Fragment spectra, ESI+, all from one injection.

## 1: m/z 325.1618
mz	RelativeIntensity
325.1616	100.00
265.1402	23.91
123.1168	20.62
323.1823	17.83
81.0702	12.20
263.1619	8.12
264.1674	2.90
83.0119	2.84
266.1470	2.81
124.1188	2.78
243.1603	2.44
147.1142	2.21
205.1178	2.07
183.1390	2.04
C15H26NaO6+; most likely C15H26O6 as [M+Na]+. No structure assigned. Estimated probability 0.96. Observed at 3.4 min.
Chance of each structure for C15H26O6 [M+Na]+: 0.08 2,2-bis(acetyloxymethyl)heptyl acetate, CCCCCC(COC(C)=O)(COC(C)=O)COC(C)=O; 0.08 (3,6-diacetyloxy-2,4-dimethylheptyl) acetate, CC(=O)OCC(C)C(OC(C)=O)C(C)CC(C)OC(C)=O; 0.84 something else
Annotated peaks: 325.1616 C15H26NaO6+ (precursor); 265.1402 C13H22NaO4+; 263.1619 C14H24NaO3+; 243.1603 C13H23O4+; 183.1390 C11H19O2+; 123.1168 C9H15+; 83.0119 C4H3O2+; 81.0702 C6H9+

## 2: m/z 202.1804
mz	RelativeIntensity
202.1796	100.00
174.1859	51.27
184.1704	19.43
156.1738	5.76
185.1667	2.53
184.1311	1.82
C11H24NO2+; most likely C11H23NO2 as [M+H]+. No structure assigned. Estimated probability 0.97. Observed at 3.1 min.
Chance of each structure for C11H23NO2 [M+H]+: 0.18 CCCCCCCCN(C=O)CCO (in silico); 0.82 something else
Annotated peaks: 202.1796 C11H24NO2+ (precursor); 184.1704 C11H22NO+; 174.1859 C10H24NO+; 156.1738 C10H22N+

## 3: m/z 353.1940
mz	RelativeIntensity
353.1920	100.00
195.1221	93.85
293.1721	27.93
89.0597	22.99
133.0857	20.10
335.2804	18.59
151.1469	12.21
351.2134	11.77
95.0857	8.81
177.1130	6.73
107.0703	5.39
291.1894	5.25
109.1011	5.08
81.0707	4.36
C17H30NaO6+; most likely C17H30O6 as [M+Na]+. No structure assigned. Estimated probability 0.97. Observed at 4.1 min.
Chance of each structure for C17H30O6 [M+Na]+: 0.05 CCCCCCCCC(OC(C)=O)C(COC(C)=O)OC(C)=O (in silico); 0.05 2,2-bis(acetyloxymethyl)nonyl acetate, CCCCCCCC(COC(C)=O)(COC(C)=O)COC(C)=O; 0.90 something else
Annotated peaks: 353.1920 C17H30NaO6+ (precursor); 293.1721 C15H26NaO4+; 195.1221 C8H19O5+; 177.1130 C8H17O4+; 133.0857 C6H13O3+; 109.1011 C8H13+; 107.0703 C4H11O3+; 95.0857 C7H11+; 89.0597 C4H9O2+; 81.0707 C6H9+

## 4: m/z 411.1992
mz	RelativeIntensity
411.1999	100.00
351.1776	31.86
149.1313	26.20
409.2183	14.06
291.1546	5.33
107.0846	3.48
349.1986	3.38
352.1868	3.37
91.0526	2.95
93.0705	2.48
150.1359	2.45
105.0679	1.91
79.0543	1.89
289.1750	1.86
C19H32NaO8+; most likely C19H32O8 as [M+Na]+. No structure assigned. Class: Carboxylic acids and derivatives. Estimated probability 0.96. Observed at 3.5 min.
Annotated peaks: 411.1999 C19H32NaO8+ (precursor); 351.1776 C17H28NaO6+; 349.1986 C18H30NaO5+; 291.1546 C15H24NaO4+; 107.0846 C8H11+; 93.0705 C7H9+; 79.0543 C6H7+

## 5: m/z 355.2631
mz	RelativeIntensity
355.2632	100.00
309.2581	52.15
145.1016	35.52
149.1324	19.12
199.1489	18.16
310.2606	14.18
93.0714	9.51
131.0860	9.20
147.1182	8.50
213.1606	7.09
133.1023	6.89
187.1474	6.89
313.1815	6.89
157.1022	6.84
Ion formula C24H35O2+; adduct and structure open. Class: Steroids and steroid derivatives. Estimated probability 1.00. Observed at 3.6 min.
Annotated peaks: 355.2632 C24H35O2+ (precursor); 309.2581 C23H33+; 199.1489 C15H19+; 187.1474 C14H19+; 149.1324 C11H17+; 145.1016 C11H13+; 131.0860 C10H11+

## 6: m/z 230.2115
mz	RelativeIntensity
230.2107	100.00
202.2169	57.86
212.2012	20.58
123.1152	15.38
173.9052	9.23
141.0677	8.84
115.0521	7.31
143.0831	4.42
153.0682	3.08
Ion formula C13H28NO2+; adduct and structure open. Estimated probability 0.96. Observed at 3.7 min.
Annotated peaks: 230.2107 C13H28NO2+ (precursor); 212.2012 C13H26NO+; 202.2169 C12H28NO+

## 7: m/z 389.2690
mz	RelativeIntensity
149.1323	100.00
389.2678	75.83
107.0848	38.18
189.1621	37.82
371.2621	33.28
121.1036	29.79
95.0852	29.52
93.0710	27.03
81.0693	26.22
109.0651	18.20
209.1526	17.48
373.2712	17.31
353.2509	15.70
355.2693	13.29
Ion formula C24H37O4+; adduct and structure open. Estimated probability 0.92. Observed at 3.5 min.
Annotated peaks: 389.2678 C24H37O4+ (precursor); 209.1526 C13H21O2+; 149.1323 C11H17+; 109.0651 C7H9O+; 107.0848 C8H11+; 95.0852 C7H11+; 81.0693 C6H9+

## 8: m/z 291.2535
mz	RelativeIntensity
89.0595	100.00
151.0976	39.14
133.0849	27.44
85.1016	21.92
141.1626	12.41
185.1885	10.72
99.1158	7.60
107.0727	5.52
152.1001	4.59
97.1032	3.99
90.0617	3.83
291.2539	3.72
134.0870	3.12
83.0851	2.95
C16H35O4+; most likely C16H34O4 as [M+H]+. No structure assigned. Class: Organooxygen compounds. Estimated probability 0.96. Observed at 4.2 min.
Chance of each structure for C16H34O4 [M+H]+: 0.30 2-[2-(2-decoxyethoxy)ethoxy]ethanol, CCCCCCCCCCOCCOCCOCCO; 0.16 2-[2-[2-(8-methylnonoxy)ethoxy]ethoxy]ethanol, CC(C)CCCCCCCOCCOCCOCCO; 0.06 2-[2-[2-(7-methylnonoxy)ethoxy]ethoxy]ethanol, CCC(C)CCCCCCOCCOCCOCCO; 0.06 2-[2-[2-(3-methylnonoxy)ethoxy]ethoxy]ethanol, CCCCCCC(C)CCOCCOCCOCCO; 0.42 something else
Annotated peaks: 291.2539 C16H35O4+ (precursor); 99.1158 C7H15+; 85.1016 C6H13+

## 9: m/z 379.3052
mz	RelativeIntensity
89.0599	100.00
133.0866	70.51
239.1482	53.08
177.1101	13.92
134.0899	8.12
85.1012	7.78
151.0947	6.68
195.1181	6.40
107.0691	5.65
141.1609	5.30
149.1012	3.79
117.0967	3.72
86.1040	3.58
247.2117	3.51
C20H43O6+; most likely C20H42O6 as [M+H]+. No structure assigned. Class: Organooxygen compounds. Estimated probability 0.97. Observed at 4.1 min.
Chance of each structure for C20H42O6 [M+H]+: 0.43 2-[2-[2-[2-(2-decoxyethoxy)ethoxy]ethoxy]ethoxy]ethanol, CCCCCCCCCCOCCOCCOCCOCCOCCO; 0.17 CCCCCCCCC(C)OCCOCCOCCOCCOCCO; 0.04 CCCCCCC(C)CCOCCOCCOCCOCCOCCO; 0.36 something else
Annotated peaks: 239.1482 C10H23O6+; 133.0866 C6H13O3+; 89.0599 C4H9O2+; 85.1012 C6H13+

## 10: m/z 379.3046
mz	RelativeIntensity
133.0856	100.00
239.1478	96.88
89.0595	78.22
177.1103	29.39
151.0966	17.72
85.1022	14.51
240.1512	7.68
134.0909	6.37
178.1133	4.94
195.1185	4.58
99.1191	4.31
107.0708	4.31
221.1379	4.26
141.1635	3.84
C20H43O6+; most likely C20H42O6 as [M+H]+. No structure assigned. Class: Organooxygen compounds. Estimated probability 0.97. Observed at 4.1 min.
Chance of each structure for C20H42O6 [M+H]+: 0.43 2-[2-[2-[2-(2-decoxyethoxy)ethoxy]ethoxy]ethoxy]ethanol, CCCCCCCCCCOCCOCCOCCOCCOCCO; 0.17 CCCCCCCCC(C)OCCOCCOCCOCCOCCO; 0.04 CCCCCCC(C)CCOCCOCCOCCOCCOCCO; 0.36 something else
Annotated peaks: 239.1478 C10H23O6+; 221.1379 C10H21O5+; 151.0966 C6H15O4+; 133.0856 C6H13O3+; 107.0708 C4H11O3+; 89.0595 C4H9O2+

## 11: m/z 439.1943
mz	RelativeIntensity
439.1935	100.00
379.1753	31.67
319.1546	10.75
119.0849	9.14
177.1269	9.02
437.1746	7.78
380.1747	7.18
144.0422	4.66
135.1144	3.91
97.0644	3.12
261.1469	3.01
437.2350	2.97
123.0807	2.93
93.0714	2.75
C20H32NaO9+; most likely C20H32O9 as [M+Na]+. No structure assigned. Class: Carboxylic acids and derivatives. Estimated probability 0.94. Observed at 3.0 min.
Chance of each structure for C20H32O9 [M+Na]+: 0.08 CCCCC(OC(C)=O)C(OC(C)=O)C(OC(C)=O)C(CCCC=O)OC(C)=O; 0.07 CC(=O)OC(C)CC(CC(CC1CC(OC(C)=O)CCO1)OC(C)=O)OC(C)=O; 0.85 something else
Annotated peaks: 439.1935 C20H32NaO9+ (precursor); 379.1753 C20H27O7+; 319.1546 C18H23O5+; 177.1269 C12H17O+; 123.0807 C8H11O+; 119.0849 C9H11+; 97.0644 C6H9O+

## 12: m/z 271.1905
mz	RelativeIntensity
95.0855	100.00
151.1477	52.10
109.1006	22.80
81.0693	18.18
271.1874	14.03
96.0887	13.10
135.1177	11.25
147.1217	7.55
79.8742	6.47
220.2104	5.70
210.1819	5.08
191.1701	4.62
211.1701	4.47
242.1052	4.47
C15H27O4+; most likely C15H26O4 as [M+H]+. No structure assigned. Estimated probability 0.90. Observed at 4.1 min.
Chance of each structure for C15H26O4 [M+H]+: 0.08 [(Z)-2-acetyloxyundec-5-enyl] acetate, CCCCCC=CCCC(COC(C)=O)OC(C)=O; 0.04 CC(=O)OCCC1C(C)(C)CCCC1(C)OC(C)=O; 0.03 CCCCCC=CCC(CCOC(C)=O)OC(C)=O (in silico); 0.85 something else
Annotated peaks: 271.1874 C15H27O4+ (precursor); 211.1701 C13H23O2+; 151.1477 C11H19+; 135.1177 C10H15+; 109.1006 C8H13+; 95.0855 C7H11+; 81.0693 C6H9+

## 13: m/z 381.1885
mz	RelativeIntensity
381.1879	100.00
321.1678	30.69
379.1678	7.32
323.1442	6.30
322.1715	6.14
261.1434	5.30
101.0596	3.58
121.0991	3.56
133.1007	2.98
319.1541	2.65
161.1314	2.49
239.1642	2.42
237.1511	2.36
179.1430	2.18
C18H30NaO7+; most likely C18H30O7 as [M+Na]+. No structure assigned. Class: Carboxylic acids and derivatives. Estimated probability 0.94. Observed at 3.2 min.
Chance of each structure for C18H30O7 [M+Na]+: 0.18 2-[6-(2,4-diacetyloxybutyl)-3-methyloxan-2-yl]ethyl acetate, CC(=O)OCCC(CC1CCC(C)C(CCOC(C)=O)O1)OC(C)=O; 0.82 something else
Annotated peaks: 381.1879 C18H30NaO7+ (precursor); 323.1442 C15H24NaO6+; 321.1678 C16H26NaO5+; 239.1642 C14H23O3+; 179.1430 C12H19O+; 161.1314 C12H17+; 133.1007 C10H13+; 101.0596 C5H9O2+

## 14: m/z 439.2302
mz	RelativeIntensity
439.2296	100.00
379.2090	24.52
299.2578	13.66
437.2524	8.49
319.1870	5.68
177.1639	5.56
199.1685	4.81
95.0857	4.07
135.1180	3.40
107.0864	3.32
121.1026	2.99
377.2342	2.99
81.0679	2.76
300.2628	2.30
C21H36NaO8+; most likely C21H36O8 as [M+Na]+. No structure assigned. Estimated probability 0.98. Observed at 3.9 min.
Annotated peaks: 439.2296 C21H36NaO8+ (precursor); 379.2090 C19H32NaO6+; 319.1870 C17H28NaO4+; 299.2578 C18H35O3+; 199.1685 C12H23O2+; 177.1639 C13H21+; 107.0864 C8H11+; 95.0857 C7H11+

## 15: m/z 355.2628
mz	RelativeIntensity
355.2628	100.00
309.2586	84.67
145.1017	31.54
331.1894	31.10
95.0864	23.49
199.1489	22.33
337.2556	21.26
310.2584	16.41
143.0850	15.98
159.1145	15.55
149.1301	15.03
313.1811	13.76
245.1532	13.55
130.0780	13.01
Ion formula C24H35O2+; adduct and structure open. Estimated probability 0.99. Observed at 3.6 min.
Annotated peaks: 355.2628 C24H35O2+ (precursor); 309.2586 C23H33+; 245.1532 C16H21O2+; 199.1489 C15H19+; 145.1017 C11H13+; 143.0850 C11H11+; 130.0780 C10H10+•; 95.0864 C7H11+

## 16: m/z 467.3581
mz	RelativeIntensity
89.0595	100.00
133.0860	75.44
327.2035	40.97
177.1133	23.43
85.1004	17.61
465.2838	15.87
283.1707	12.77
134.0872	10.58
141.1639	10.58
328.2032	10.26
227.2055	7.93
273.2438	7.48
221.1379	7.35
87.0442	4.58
C24H51O8+; most likely C24H50O8 as [M+H]+. No structure assigned. Class: Organooxygen compounds. Estimated probability 0.94. Observed at 4.0 min.
Chance of each structure for C24H50O8 [M+H]+: 0.45 CCCCCCCCCCOCCOCCOCCOCCOCCOCCOCCO; 0.55 something else
Annotated peaks: 273.2438 C16H33O3+; 221.1379 C10H21O5+; 141.1639 C10H21+; 133.0860 C6H13O3+; 89.0595 C4H9O2+; 87.0442 C4H7O2+; 85.1004 C6H13+

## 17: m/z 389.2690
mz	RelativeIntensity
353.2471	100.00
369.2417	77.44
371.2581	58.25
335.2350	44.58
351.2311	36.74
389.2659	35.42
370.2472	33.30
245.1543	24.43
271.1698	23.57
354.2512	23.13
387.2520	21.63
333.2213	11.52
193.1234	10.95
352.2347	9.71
Ion formula C24H37O4+; adduct and structure open. Class: Steroids and steroid derivatives. Estimated probability 1.00. Observed at 3.1 min.
Annotated peaks: 389.2659 C24H37O4+ (precursor); 371.2581 C24H35O3+; 353.2471 C24H33O2+; 335.2350 C24H31O+; 271.1698 C18H23O2+; 245.1543 C16H21O2+; 193.1234 C12H17O2+

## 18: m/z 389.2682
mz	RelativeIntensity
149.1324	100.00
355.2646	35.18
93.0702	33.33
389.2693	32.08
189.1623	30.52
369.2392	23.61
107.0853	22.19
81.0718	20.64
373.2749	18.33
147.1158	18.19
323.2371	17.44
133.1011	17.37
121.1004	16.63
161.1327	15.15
Ion formula C24H37O4+; adduct and structure open. Estimated probability 0.94. Observed at 3.5 min.
Annotated peaks: 389.2693 C24H37O4+ (precursor); 323.2371 C23H31O+; 161.1327 C12H17+; 149.1324 C11H17+; 147.1158 C11H15+; 133.1011 C10H13+; 121.1004 C9H13+; 107.0853 C8H11+; 93.0702 C7H9+

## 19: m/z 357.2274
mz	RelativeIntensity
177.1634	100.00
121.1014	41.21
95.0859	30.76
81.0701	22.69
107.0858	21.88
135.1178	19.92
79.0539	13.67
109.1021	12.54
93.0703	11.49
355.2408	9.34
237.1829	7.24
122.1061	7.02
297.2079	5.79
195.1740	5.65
C19H33O6+; most likely C19H32O6 as [M+H]+. No structure assigned. Estimated probability 0.96. Observed at 4.0 min.
Annotated peaks: 195.1740 C13H23O+; 177.1634 C13H21+; 121.1014 C9H13+; 109.1021 C8H13+; 107.0858 C8H11+; 95.0859 C7H11+; 93.0703 C7H9+; 81.0701 C6H9+; 79.0539 C6H7+

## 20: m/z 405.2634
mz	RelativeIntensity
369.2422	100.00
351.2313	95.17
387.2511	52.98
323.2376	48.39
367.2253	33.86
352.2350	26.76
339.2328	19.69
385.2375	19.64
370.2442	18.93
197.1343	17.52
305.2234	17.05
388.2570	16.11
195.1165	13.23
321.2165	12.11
[M+H]+ of C24H36O5. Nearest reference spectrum 3a-7,12-diketo-cholanic-acid, CC(CCC(=O)O)C1CCC2C3C(=O)CC4CC(O)CCC4(C)C3CC(=O)C12C; the fit is partial, so an isomer is as likely. Class: Lipids and lipid-like molecules / Steroids and steroid derivatives. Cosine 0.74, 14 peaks. Observed at 3.0 min.
Annotated peaks: 387.2511 C24H35O4+; 369.2422 C24H33O3+; 351.2313 C24H31O2+; 323.2376 C23H31O+; 195.1165 C15H15+

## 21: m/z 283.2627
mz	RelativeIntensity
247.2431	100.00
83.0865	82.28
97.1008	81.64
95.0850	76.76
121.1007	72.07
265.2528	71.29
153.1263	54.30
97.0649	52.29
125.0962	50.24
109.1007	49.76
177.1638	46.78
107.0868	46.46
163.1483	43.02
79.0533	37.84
Ion formula C18H35O2+; adduct and structure open. May be an in-source fragment. Estimated probability 1.00. Observed at 5.0 min.
Annotated peaks: 265.2528 C18H33O+; 247.2431 C18H31+; 153.1263 C10H17O+; 125.0962 C8H13O+; 121.1007 C9H13+; 109.1007 C8H13+; 97.1008 C7H13+; 97.0649 C6H9O+; 95.0850 C7H11+; 83.0865 C6H11+; 79.0533 C6H7+

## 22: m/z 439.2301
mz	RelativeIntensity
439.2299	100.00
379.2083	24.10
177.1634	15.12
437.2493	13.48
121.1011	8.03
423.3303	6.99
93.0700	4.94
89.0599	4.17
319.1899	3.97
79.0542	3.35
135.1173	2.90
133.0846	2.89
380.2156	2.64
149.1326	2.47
C21H36NaO8+; most likely C21H36O8 as [M+Na]+. No structure assigned. Class: Carboxylic acids and derivatives. Estimated probability 0.94. Observed at 4.1 min.
Annotated peaks: 439.2299 C21H36NaO8+ (precursor); 379.2083 C19H32NaO6+; 319.1899 C19H27O4+; 177.1634 C13H21+; 149.1326 C11H17+; 135.1173 C10H15+; 121.1011 C9H13+; 93.0700 C7H9+; 89.0599 C4H9O2+; 79.0542 C6H7+

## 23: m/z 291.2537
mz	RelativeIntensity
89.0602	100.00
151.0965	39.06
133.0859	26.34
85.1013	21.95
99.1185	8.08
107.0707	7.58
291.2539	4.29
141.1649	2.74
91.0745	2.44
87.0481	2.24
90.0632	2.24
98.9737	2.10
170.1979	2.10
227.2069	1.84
C16H35O4+; most likely C16H34O4 as [M+H]+. No structure assigned. Class: Organooxygen compounds. Estimated probability 0.98. Observed at 4.2 min.
Chance of each structure for C16H34O4 [M+H]+: 0.30 2-[2-(2-decoxyethoxy)ethoxy]ethanol, CCCCCCCCCCOCCOCCOCCO; 0.16 2-[2-[2-(8-methylnonoxy)ethoxy]ethoxy]ethanol, CC(C)CCCCCCCOCCOCCOCCO; 0.06 2-[2-[2-(7-methylnonoxy)ethoxy]ethoxy]ethanol, CCC(C)CCCCCCOCCOCCOCCO; 0.06 2-[2-[2-(3-methylnonoxy)ethoxy]ethoxy]ethanol, CCCCCCC(C)CCOCCOCCOCCO; 0.42 something else
Annotated peaks: 291.2539 C16H35O4+ (precursor); 151.0965 C6H15O4+; 107.0707 C4H11O3+; 85.1013 C6H13+

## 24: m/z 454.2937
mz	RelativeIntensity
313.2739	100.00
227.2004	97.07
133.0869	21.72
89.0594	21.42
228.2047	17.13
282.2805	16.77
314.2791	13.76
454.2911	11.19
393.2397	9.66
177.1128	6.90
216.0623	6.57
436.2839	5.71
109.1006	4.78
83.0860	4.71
Fragments are those of a lysophosphatidylethanolamine. Mass fits LPE 16:0, C21H44NO7P, as [M+H]+. Observed at 4.3 min.
Annotated peaks: 454.2911 C21H45NO7P+ (precursor); 436.2839 C21H43NO6P+; 393.2397 C19H38O6P+; 313.2739 C19H37O3+; 282.2805 C18H36NO+; 227.2004 C14H27O2+; 216.0623 C5H15NO6P+; 177.1128 C8H17O4+; 109.1006 C8H13+; 89.0594 C4H9O2+; 83.0860 C6H11+

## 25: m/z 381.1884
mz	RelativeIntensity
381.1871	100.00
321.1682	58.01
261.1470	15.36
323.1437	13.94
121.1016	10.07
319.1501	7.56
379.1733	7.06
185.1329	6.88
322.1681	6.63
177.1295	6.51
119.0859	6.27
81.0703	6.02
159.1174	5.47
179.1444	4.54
C18H30NaO7+; most likely C18H30O7 as [M+Na]+. No structure assigned. Estimated probability 0.92. Observed at 3.2 min.
Chance of each structure for C18H30O7 [M+Na]+: 0.18 2-[6-(2,4-diacetyloxybutyl)-3-methyloxan-2-yl]ethyl acetate, CC(=O)OCCC(CC1CCC(C)C(CCOC(C)=O)O1)OC(C)=O; 0.82 something else
Annotated peaks: 381.1871 C18H30NaO7+ (precursor); 319.1501 C16H24NaO5+; 185.1329 C14H17+; 159.1174 C12H15+; 121.1016 C9H13+; 119.0859 C9H11+; 81.0703 C6H9+

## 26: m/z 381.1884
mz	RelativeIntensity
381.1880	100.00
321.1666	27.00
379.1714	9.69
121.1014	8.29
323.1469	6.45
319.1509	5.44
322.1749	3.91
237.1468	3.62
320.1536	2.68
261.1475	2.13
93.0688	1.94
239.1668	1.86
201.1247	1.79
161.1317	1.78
C18H30NaO7+; most likely C18H30O7 as [M+Na]+. No structure assigned. Estimated probability 0.97. Observed at 3.1 min.
Chance of each structure for C18H30O7 [M+Na]+: 0.16 2-[6-(2,4-diacetyloxybutyl)-3-methyloxan-2-yl]ethyl acetate, CC(=O)OCCC(CC1CCC(C)C(CCOC(C)=O)O1)OC(C)=O; 0.84 something else
Annotated peaks: 381.1880 C18H30NaO7+ (precursor); 321.1666 C16H26NaO5+; 319.1509 C16H24NaO5+; 237.1468 C12H22NaO3+; 201.1247 C12H18NaO+; 161.1317 C12H17+; 121.1014 C9H13+; 93.0688 C7H9+

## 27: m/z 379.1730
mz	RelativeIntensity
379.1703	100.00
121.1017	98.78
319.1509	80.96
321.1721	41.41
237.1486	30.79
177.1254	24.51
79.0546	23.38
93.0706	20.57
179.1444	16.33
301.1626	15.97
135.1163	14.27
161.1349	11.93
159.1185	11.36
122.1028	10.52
C18H28NaO7+; most likely C18H28O7 as [M+Na]+. No structure assigned. Class: Carboxylic acids and derivatives. Estimated probability 0.95. Observed at 3.1 min.
Annotated peaks: 379.1703 C18H28NaO7+ (precursor); 319.1509 C16H24NaO5+; 237.1486 C14H21O3+; 177.1254 C10H18NaO+; 135.1163 C10H15+; 121.1017 C9H13+; 93.0706 C7H9+; 79.0546 C6H7+

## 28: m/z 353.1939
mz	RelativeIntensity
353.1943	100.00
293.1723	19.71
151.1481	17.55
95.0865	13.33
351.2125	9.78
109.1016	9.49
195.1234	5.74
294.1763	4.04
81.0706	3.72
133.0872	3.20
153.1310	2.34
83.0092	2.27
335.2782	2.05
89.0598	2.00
C17H30NaO6+; most likely C17H30O6 as [M+Na]+. No structure assigned. Estimated probability 0.95. Observed at 4.1 min.
Chance of each structure for C17H30O6 [M+Na]+: 0.05 CCCCCCCCC(OC(C)=O)C(COC(C)=O)OC(C)=O (in silico); 0.05 2,2-bis(acetyloxymethyl)nonyl acetate, CCCCCCCC(COC(C)=O)(COC(C)=O)COC(C)=O; 0.90 something else
Annotated peaks: 353.1943 C17H30NaO6+ (precursor); 293.1723 C15H26NaO4+; 195.1234 C8H19O5+; 151.1481 C11H19+; 109.1016 C8H13+; 95.0865 C7H11+; 89.0598 C4H9O2+; 81.0706 C6H9+

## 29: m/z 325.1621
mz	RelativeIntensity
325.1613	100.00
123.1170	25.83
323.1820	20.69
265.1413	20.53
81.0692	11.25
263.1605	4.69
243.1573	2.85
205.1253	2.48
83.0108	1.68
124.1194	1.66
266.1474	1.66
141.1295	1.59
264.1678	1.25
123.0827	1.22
C15H26NaO6+; most likely C15H26O6 as [M+Na]+. No structure assigned. Estimated probability 0.97. Observed at 3.4 min.
Chance of each structure for C15H26O6 [M+Na]+: 0.08 2,2-bis(acetyloxymethyl)heptyl acetate, CCCCCC(COC(C)=O)(COC(C)=O)COC(C)=O; 0.08 (3,6-diacetyloxy-2,4-dimethylheptyl) acetate, CC(=O)OCC(C)C(OC(C)=O)C(C)CC(C)OC(C)=O; 0.84 something else
Annotated peaks: 325.1613 C15H26NaO6+ (precursor); 265.1413 C13H22NaO4+; 263.1605 C14H24NaO3+; 123.1170 C9H15+; 83.0108 C2H4NaO2+; 81.0692 C6H9+

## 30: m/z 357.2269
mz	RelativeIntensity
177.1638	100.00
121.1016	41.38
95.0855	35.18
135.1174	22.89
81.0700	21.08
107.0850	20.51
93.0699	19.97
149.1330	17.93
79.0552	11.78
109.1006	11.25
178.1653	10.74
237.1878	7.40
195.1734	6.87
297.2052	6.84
C19H33O6+; most likely C19H32O6 as [M+H]+. No structure assigned. Estimated probability 0.97. Observed at 3.9 min.
Annotated peaks: 297.2052 C17H29O4+; 195.1734 C13H23O+; 177.1638 C13H21+; 149.1330 C11H17+; 135.1174 C10H15+; 121.1016 C9H13+; 109.1006 C8H13+; 107.0850 C8H11+; 95.0855 C7H11+; 93.0699 C7H9+; 81.0700 C6H9+; 79.0552 C6H7+

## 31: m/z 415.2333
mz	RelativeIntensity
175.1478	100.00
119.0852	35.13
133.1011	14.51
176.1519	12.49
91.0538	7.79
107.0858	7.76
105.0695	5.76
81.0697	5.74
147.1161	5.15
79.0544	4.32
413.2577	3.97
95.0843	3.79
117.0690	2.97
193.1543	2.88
C21H35O8+; most likely C21H34O8 as [M+H]+. No structure assigned. Estimated probability 0.90. Observed at 3.6 min.
Chance of each structure for C21H34O8 [M+H]+: 0.11 CC(=O)OC(C)C=CC1=C(C)CC(OC2OC(CO)C(O)C(O)C2O)CC1(C)C (in silico); 0.89 something else
Annotated peaks: 175.1478 C13H19+; 147.1161 C11H15+; 133.1011 C10H13+; 119.0852 C9H11+; 107.0858 C8H11+; 105.0695 C8H9+; 91.0538 C7H7+; 81.0697 C6H9+; 79.0544 C6H7+

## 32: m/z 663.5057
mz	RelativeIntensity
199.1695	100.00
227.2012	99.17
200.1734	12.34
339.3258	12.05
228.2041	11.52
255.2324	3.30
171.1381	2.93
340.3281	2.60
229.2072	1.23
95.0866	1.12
Ion formula C36H71O10+; adduct and structure open. Another ion of the same compound would help confirm this. Estimated probability 0.93. Observed at 7.1 min.
Annotated peaks: 339.3258 C22H43O2+; 227.2012 C14H27O2+; 199.1695 C12H23O2+

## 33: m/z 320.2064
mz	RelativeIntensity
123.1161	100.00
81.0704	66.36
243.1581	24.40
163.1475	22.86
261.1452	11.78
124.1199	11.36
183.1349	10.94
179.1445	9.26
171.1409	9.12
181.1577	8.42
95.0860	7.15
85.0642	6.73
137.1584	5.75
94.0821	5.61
C15H30NO6+; most likely C15H26O6 as [M+NH4]+. No structure assigned. Estimated probability 0.95. Observed at 3.4 min.
Annotated peaks: 243.1581 C13H23O4+; 181.1577 C12H21O+; 163.1475 C12H19+; 123.1161 C9H15+; 95.0860 C7H11+; 85.0642 C5H9O+; 81.0704 C6H9+

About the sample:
Organism: Homo sapiens
Acquired on: maXis
Study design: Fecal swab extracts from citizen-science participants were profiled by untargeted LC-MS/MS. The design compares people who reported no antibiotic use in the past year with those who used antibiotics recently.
Extract: 90% ethanol
Material: feces (swab extract)
Method: RP C18 LC-MS/MS positive, maXis qTOF
Title: AMG 500 antibiotics 09222016
Tags: Fecal, American Gut, antibiotic
